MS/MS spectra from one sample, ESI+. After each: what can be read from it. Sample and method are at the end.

{"title": "F1", "selected_ion_mz": 217.1066, "charge": "1+", "mz_array": [217.1063, 199.1474, 199.0960, 173.0806, 157.1013, 155.0700, 133.1009, 129.0544, 127.0752, 119.0854, 113.0595, 111.0438, 101.0597, 99.0437, 91.0540, 89.0596, 83.0490, 55.0544], "intensity_array": [79, 5, 8, 90, 6, 100, 5, 30, 12, 10, 7, 93, 27, 6, 5, 18, 58, 37], "annotation": ["C10H17O5+ precursor", "", "C10H15O4+", "C8H13O4+", "", "C8H11O3+", "", "C6H9O3+", "C7H11O2+", "C9H11+", "C6H9O2+", "C6H7O2+", "C5H9O2+", "C5H7O2+", "C7H7+", "C4H9O2+", "C5H7O+", "C4H7+"]}
-> The ion is C10H17O5+. RT 261 s.

{"title": "F2", "selected_ion_mz": 222.1121, "charge": "1+", "mz_array": [222.1121, 180.0800, 178.1227, 163.0387, 162.0549, 135.0437, 123.0263, 119.0853, 119.0489, 118.0411, 107.0489, 105.0699, 91.9601, 81.0696, 79.0540, 65.0387, 59.0731, 58.0653], "intensity_array": [100, 3, 30, 28, 13, 37, 4, 5, 51, 16, 13, 4, 3, 3, 5, 4, 9, 52], "annotation": ["C12H16NO3+ precursor", "", "C11H16NO+", "C9H7O3+", "C9H8NO2+", "C8H7O2+", "", "C9H11+", "C8H7O+", "C8H6O+•", "C7H7O+", "C8H9+", "", "C6H9+", "C6H7+", "C5H5+", "", "C3H8N+"]}
-> The ion is C12H16NO3+. RT 264 s.

{"title": "F3", "selected_ion_mz": 313.1059, "charge": "1+", "mz_array": [313.1068, 295.0960, 277.0857, 271.0966, 267.1006, 253.0855, 249.0899, 225.0905, 211.0752, 210.0671, 207.0797, 197.0965, 183.0801, 179.0851, 124.0754, 95.0856, 91.0541, 70.0651], "intensity_array": [40, 100, 5, 11, 15, 65, 5, 43, 14, 6, 9, 4, 9, 5, 6, 4, 3, 3], "annotation": ["C18H17O5+ precursor", "C18H15O4+", "C18H13O3+", "C16H15O4+", "C17H15O3+", "C16H13O3+", "C17H13O2+", "C15H13O2+", "C14H11O2+", "", "C15H11O+", "", "C13H11O+", "C14H11+", "", "C7H11+", "", ""]}
-> The ion is C18H17O5+. RT 264 s.

{"title": "F4", "selected_ion_mz": 295.0957, "charge": "1+", "mz_array": [295.0958, 277.0848, 267.1015, 253.0859, 249.0909, 225.0905, 211.0749, 210.0674, 197.0960, 183.0806, 137.0457, 121.1012, 119.0853, 95.0492, 84.0807, 81.0697, 79.0542, 67.0542], "intensity_array": [100, 5, 10, 36, 7, 37, 13, 7, 6, 11, 9, 5, 6, 5, 6, 9, 5, 6], "annotation": ["C18H15O4+ precursor", "C18H13O3+", "C17H15O3+", "C16H13O3+", "C17H13O2+", "C15H13O2+", "C14H11O2+", "C14H10O2+•", "C14H13O+", "C13H11O+", "", "", "", "C6H7O+", "", "C6H9+", "C6H7+", "C5H7+"]}
-> Precursor ion composition C18H15O4+; no structure assigned. Possibly an in-source product of F3. RT 264 s.

{"title": "F5", "selected_ion_mz": 348.1435, "charge": "1+", "mz_array": [313.1064, 295.0959, 277.0851, 271.0959, 267.1006, 253.0854, 249.0906, 239.1072, 225.0906, 211.0754, 210.0679, 207.0802, 183.0800, 107.0492], "intensity_array": [31, 100, 6, 15, 14, 48, 6, 3, 31, 9, 4, 4, 5, 3], "annotation": ["C18H17O5+", "C18H15O4+", "C18H13O3+", "C16H15O4+", "C17H15O3+", "C16H13O3+", "C17H13O2+", "", "C15H13O2+", "C14H11O2+", "", "C15H11O+", "C13H11O+", ""]}
-> The ion is C18H22NO6+. RT 264 s.

{"title": "F6", "selected_ion_mz": 453.3427, "charge": "1+", "mz_array": [453.3425, 435.3320, 336.2272, 326.2802, 226.1913, 213.1230, 210.1484, 209.1645, 182.1539, 139.0858, 111.0436, 100.1119, 100.0757, 84.0807, 83.0854, 82.0651, 70.0650, 55.0544], "intensity_array": [100, 20, 4, 6, 7, 5, 22, 22, 20, 3, 5, 73, 7, 7, 8, 4, 13, 11], "annotation": ["C24H45N4O4+ precursor", "C24H43N4O3+", "C18H30N3O3+", "C18H36N3O2+", "C12H24N3O+", "C10H17N2O3+", "C12H20NO2+", "C12H21N2O+", "C11H20NO+", "", "C6H7O2+", "C6H14N+", "C5H10NO+", "C5H10N+", "C6H11+", "C5H8N+", "C4H8N+", "C4H7+"]}
-> The ion is C24H45N4O4+. Class: Lactams. RT 265 s.

{"title": "F7", "selected_ion_mz": 334.1640, "charge": "1+", "mz_array": [334.1646, 299.1278, 281.1165, 263.1057, 239.1055, 205.0852, 187.0750, 179.0697, 161.0593, 159.0803, 145.0645, 133.0645, 107.0489, 105.0697, 79.0540], "intensity_array": [5, 4, 100, 14, 7, 13, 17, 5, 11, 4, 21, 61, 49, 6, 4], "annotation": ["C18H24NO5+ precursor", "", "C18H17O3+", "C18H15O2+", "C16H15O2+", "C12H13O3+", "C12H11O2+", "C10H11O3+", "C10H9O2+", "C11H11O+", "C10H9O+", "C9H9O+", "C7H7O+", "C8H9+", ""]}
-> Ion C18H24NO5+, likely [M+NH4]+ of C18H20O5; structure open. RT 265 s.

{"title": "F8", "selected_ion_mz": 217.1068, "charge": "1+", "mz_array": [217.1062, 199.0943, 188.1072, 175.1100, 173.0807, 171.1163, 155.0700, 143.0861, 129.0544, 127.0750, 119.0852, 111.0439, 101.0596, 99.0439, 89.0596, 87.0442, 83.0489, 55.0544], "intensity_array": [92, 5, 5, 6, 86, 7, 100, 5, 18, 9, 7, 84, 26, 5, 21, 5, 54, 31], "annotation": ["C10H17O5+ precursor", "", "", "", "C8H13O4+", "", "C8H11O3+", "", "C6H9O3+", "C7H11O2+", "C9H11+", "C6H7O2+", "C5H9O2+", "C5H7O2+", "C4H9O2+", "C4H7O2+", "C5H7O+", "C4H7+"]}
-> The ion is C10H17O5+. RT 265 s.

{"title": "F9", "selected_ion_mz": 130.1590, "charge": "1+", "mz_array": [130.1589, 113.9635, 103.0541, 91.9008, 88.1119, 88.0755, 87.0038, 84.0807, 84.0442, 74.0962, 74.0235, 70.0653, 57.0700], "intensity_array": [100, 1, 15, 1, 29, 2, 9, 7, 2, 3, 2, 1, 7], "annotation": ["C8H20N+ precursor", "", "", "", "C5H14N+", "", "", "", "", "C4H12N+", "", "", "C4H9+"]}
-> The ion is C8H20N+. Class: Organonitrogen compounds. RT 266 s.

{"title": "F10", "selected_ion_mz": 348.1434, "charge": "1+", "mz_array": [313.1061, 295.0957, 277.0853, 267.1008, 249.0902, 225.0904, 221.0958, 207.0798, 107.0490], "intensity_array": [16, 100, 4, 29, 16, 11, 10, 4, 4], "annotation": ["C18H17O5+", "C18H15O4+", "C18H13O3+", "C17H15O3+", "C17H13O2+", "C15H13O2+", "C16H13O+", "C15H11O+", "C7H7O+"]}
-> The ion is C18H22NO6+. RT 268 s.

{"title": "F11", "selected_ion_mz": 334.1642, "charge": "1+", "mz_array": [281.1160, 263.1059, 239.1063, 205.0859, 187.0757, 179.0699, 179.0336, 161.0597, 145.0645, 133.0645, 130.0647, 107.0490, 105.0696, 95.0852, 93.0696, 91.0541, 81.0697, 79.0540], "intensity_array": [92, 13, 19, 12, 13, 24, 4, 20, 16, 100, 4, 39, 11, 5, 3, 4, 5, 4], "annotation": ["C18H17O3+", "C18H15O2+", "C16H15O2+", "C12H13O3+", "C12H11O2+", "C10H11O3+", "", "C10H9O2+", "C10H9O+", "C9H9O+", "", "C7H7O+", "C8H9+", "C7H11+", "", "C7H7+", "C6H9+", "C6H7+"]}
-> Ion C18H24NO5+, likely [M+NH4]+ of C18H20O5; structure open. RT 269 s.

{"title": "F12", "selected_ion_mz": 130.1588, "charge": "1+", "mz_array": [130.1588, 103.0540, 91.9546, 88.1119, 87.0038, 84.0804, 84.0443, 74.0962, 74.0233, 57.0700], "intensity_array": [100, 4, 1, 27, 9, 6, 2, 4, 2, 6], "annotation": ["C8H20N+ precursor", "", "", "C5H14N+", "", "", "", "C4H12N+", "", "C4H9+"]}
-> The ion is C8H20N+. Class: Organonitrogen compounds. RT 270 s.

{"title": "F13", "selected_ion_mz": 222.1119, "charge": "1+", "mz_array": [222.1121, 184.8425, 178.1586, 178.1221, 163.0387, 162.0548, 135.0437, 126.0191, 119.0489, 118.0411, 107.0852, 107.0492, 93.0696, 79.0537, 60.0808, 59.0732, 59.0492, 58.0653], "intensity_array": [100, 3, 4, 32, 28, 6, 32, 3, 45, 13, 3, 11, 4, 4, 4, 7, 4, 53], "annotation": ["C12H16NO3+ precursor", "", "", "C11H16NO+", "C9H7O3+", "C9H8NO2+", "C8H7O2+", "C5H4NO3+", "C8H7O+", "C8H6O+•", "C8H11+", "C7H7O+", "C7H9+", "C6H7+", "C3H10N+", "", "C3H7O+", "C3H8N+"]}
-> The ion is C12H16NO3+. RT 270 s.

{"title": "F14", "selected_ion_mz": 180.1016, "charge": "1+", "mz_array": [180.1015, 162.0903, 138.0912, 136.1122, 134.0961, 121.0883, 121.0640, 120.0806, 110.0960, 108.0805, 107.0724, 105.0329, 95.0487, 93.0695, 92.8955, 91.0541, 88.0210], "intensity_array": [100, 8, 15, 2, 5, 27, 3, 30, 3, 2, 3, 4, 2, 2, 2, 2, 2], "annotation": ["C10H14NO2+ precursor", "C10H12NO+", "C8H12NO+", "C9H14N+", "C9H12N+", "C8H11N+•", "C8H9O+", "C8H10N+", "C7H12N+", "C7H10N+", "", "C7H5O+", "C6H7O+", "C7H9+", "", "C7H7+", ""]}
-> The ion is C10H14NO2+. Class: Pyridines and derivatives. RT 271 s.

{"title": "F15", "selected_ion_mz": 295.0958, "charge": "1+", "mz_array": [295.0957, 277.1446, 277.0826, 267.1007, 249.0908, 225.0899, 221.0952, 210.0662, 197.0950, 179.0845, 173.0592, 109.1011, 107.0486, 95.0852, 81.0696, 79.0539, 67.0542, 59.0492], "intensity_array": [100, 5, 7, 43, 26, 15, 18, 6, 5, 5, 6, 5, 12, 6, 6, 8, 6, 6], "annotation": ["C18H15O4+ precursor", "", "", "C17H15O3+", "C17H13O2+", "C15H13O2+", "C16H13O+", "C14H10O2+•", "C14H13O+", "C14H11+", "C11H9O2+", "", "C7H7O+", "", "C6H9+", "C6H7+", "C5H7+", "C3H7O+"]}
-> The ion is C18H15O4+. RT 272 s.

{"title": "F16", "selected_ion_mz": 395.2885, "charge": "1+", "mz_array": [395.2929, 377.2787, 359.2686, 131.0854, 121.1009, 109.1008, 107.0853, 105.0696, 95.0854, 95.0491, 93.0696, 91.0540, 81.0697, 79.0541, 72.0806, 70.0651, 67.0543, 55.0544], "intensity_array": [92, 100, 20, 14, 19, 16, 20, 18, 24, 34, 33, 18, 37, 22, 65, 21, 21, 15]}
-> No confident match or formula. RT 273 s.

{"title": "F17", "selected_ion_mz": 210.1122, "charge": "1+", "mz_array": [210.1117, 192.1014, 168.1024, 167.0941, 165.0905, 164.1067, 140.1070, 138.0906, 124.0755, 123.0795, 122.0960, 110.0599, 106.0648, 96.0805, 95.0854, 95.0489, 81.0697, 67.0543], "intensity_array": [50, 16, 5, 4, 8, 19, 5, 4, 100, 5, 5, 6, 3, 10, 12, 3, 4, 7], "annotation": ["C11H16NO3+ precursor", "C11H14NO2+", "C9H14NO2+", "", "", "", "C8H14NO+", "C8H12NO+", "C7H10NO+", "", "C8H12N+", "", "", "C6H10N+", "C7H11+", "C6H7O+", "C6H9+", "C5H7+"]}
-> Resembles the [M+H-2H2O]+ spectrum of pantothenic acid (CC(C)(CO)C(O)C(=O)NCCC(=O)O, m/z 184.0968); the precursor differs by +C2H2. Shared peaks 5, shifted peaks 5. Ion formula C11H16NO3+. The link is tentative. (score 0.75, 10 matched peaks). RT 273 s.

{"title": "F18", "selected_ion_mz": 180.1015, "charge": "1+", "mz_array": [180.1016, 166.0143, 162.0914, 152.1072, 138.0909, 136.1121, 134.0963, 121.0884, 121.0647, 120.0806, 110.0962, 108.0802, 107.0729, 106.0648, 105.0336, 94.0641, 91.0544, 79.0536], "intensity_array": [100, 1, 5, 1, 15, 4, 4, 24, 1, 30, 4, 2, 3, 2, 2, 1, 1, 1], "annotation": ["C10H14NO2+ precursor", "", "C10H12NO+", "C9H14NO+", "C8H12NO+", "C9H14N+", "C9H12N+", "C8H11N+•", "C8H9O+", "C8H10N+", "C7H12N+", "C7H10N+", "C7H9N+•", "C7H8N+", "C7H5O+", "", "C7H7+", "C6H7+"]}
-> The ion is C10H14NO2+. RT 275 s.

{"title": "F19", "selected_ion_mz": 348.1432, "charge": "1+", "mz_array": [313.1064, 295.0956, 277.0845, 267.1008, 253.0857, 249.0905, 225.0903, 221.0957, 210.0669, 207.0804, 179.0855, 107.0490, 81.0697], "intensity_array": [18, 100, 7, 43, 4, 22, 15, 13, 4, 5, 4, 7, 4], "annotation": ["C18H17O5+", "C18H15O4+", "C18H13O3+", "C17H15O3+", "", "C17H13O2+", "C15H13O2+", "C16H13O+", "", "C15H11O+", "", "C7H7O+", ""]}
-> Ion C18H22NO6+, likely [M+NH4]+ of C18H18O6; structure open. RT 275 s.
Chance of each structure for C18H18O6 [M+NH4]+: O=C(O)CCc1ccc(O)c(-c2cc(CCC(=O)O)ccc2O)c1 0.09; 2,2-bis(3-hydroxyphenyl)hexanedioic acid, O=C(O)CCCC(C(=O)O)(c1cccc(O)c1)c1cccc(O)c1 0.04; O=C(O)CCc1cccc(O)c1-c1c(O)cccc1CCC(=O)O (in silico) 0.03; not listed 0.84

{"title": "F20", "selected_ion_mz": 222.1121, "charge": "1+", "mz_array": [222.1118, 178.1588, 178.1225, 163.0386, 162.0543, 150.9599, 135.0439, 126.0552, 119.0851, 119.0491, 118.0412, 107.0490, 79.0541, 60.0809, 59.0730, 58.0653], "intensity_array": [100, 4, 43, 24, 4, 4, 36, 3, 4, 47, 21, 9, 3, 3, 10, 66], "annotation": ["C12H16NO3+ precursor", "", "C11H16NO+", "C9H7O3+", "C9H8NO2+", "", "C8H7O2+", "C6H8NO2+", "C9H11+", "C8H7O+", "C8H6O+•", "C7H7O+", "C6H7+", "C3H10N+", "", "C3H8N+"]}
-> The ion is C12H16NO3+. RT 276 s.

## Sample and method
Species: Mus musculus
MS platform: Q Exactive
Study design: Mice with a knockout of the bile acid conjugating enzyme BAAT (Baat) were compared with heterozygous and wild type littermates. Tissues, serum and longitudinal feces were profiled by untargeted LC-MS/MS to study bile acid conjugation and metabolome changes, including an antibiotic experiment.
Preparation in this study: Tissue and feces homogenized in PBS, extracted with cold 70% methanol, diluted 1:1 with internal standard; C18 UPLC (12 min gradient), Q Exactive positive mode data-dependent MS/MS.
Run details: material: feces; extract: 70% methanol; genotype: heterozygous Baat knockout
Dataset: BAAT knockout mouse metabolome
